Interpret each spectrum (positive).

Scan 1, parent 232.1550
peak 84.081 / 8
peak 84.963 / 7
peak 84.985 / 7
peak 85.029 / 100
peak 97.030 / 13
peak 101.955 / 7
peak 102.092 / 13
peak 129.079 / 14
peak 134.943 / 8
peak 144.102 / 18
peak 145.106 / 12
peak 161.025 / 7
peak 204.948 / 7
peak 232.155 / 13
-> The ion is C11H22NO4+. (p = 0.97). Eluted at 53 s.

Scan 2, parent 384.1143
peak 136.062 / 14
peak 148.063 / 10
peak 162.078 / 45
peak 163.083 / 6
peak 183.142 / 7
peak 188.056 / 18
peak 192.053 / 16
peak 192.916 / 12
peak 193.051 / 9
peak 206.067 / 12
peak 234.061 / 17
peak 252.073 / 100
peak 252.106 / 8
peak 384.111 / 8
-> Level 3: C14H17N5O8 | [M+H]+ | S-N6-succinyladenosine or isomer | O=C(O)CC(Nc1ncnc2c1ncn2C1OC(CO)C(O)C1O)C(=O)O. Compound class: Nucleosides, nucleotides, and analogues > Purine nucleosides. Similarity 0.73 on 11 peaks. Eluted at 57 s.

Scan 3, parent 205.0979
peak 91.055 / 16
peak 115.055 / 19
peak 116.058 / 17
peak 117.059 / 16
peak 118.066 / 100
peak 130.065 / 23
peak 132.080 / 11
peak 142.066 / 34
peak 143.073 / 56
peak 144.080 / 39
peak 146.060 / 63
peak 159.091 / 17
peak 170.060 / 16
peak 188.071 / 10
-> Tentative: Tryptophan (C11H12N2O2, [M+H]+), NC(Cc1c[nH]c2ccccc12)C(=O)O, or a close isomer. Compound class: Organoheterocyclic compounds / Indoles and derivatives. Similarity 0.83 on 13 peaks. Eluted at 74 s.

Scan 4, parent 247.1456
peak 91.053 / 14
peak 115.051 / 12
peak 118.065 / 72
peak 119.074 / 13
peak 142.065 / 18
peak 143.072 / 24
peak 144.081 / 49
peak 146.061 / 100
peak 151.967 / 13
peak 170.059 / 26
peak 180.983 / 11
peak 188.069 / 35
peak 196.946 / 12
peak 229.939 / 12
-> The ion is C14H19N2O2+. Class: Carboxylic acids and derivatives. (p = 1.00). Eluted at 108 s.

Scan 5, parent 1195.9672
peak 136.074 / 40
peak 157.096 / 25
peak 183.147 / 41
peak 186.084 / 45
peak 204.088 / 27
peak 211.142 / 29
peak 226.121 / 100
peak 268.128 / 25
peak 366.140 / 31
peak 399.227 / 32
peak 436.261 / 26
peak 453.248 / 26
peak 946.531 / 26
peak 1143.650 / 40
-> No annotation. Eluted at 305 s.

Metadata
Species: Homo sapiens
Mass spectrometer: maXis
Material: breast milk
Method: RPLC positive mode, maXis impact HD
Title: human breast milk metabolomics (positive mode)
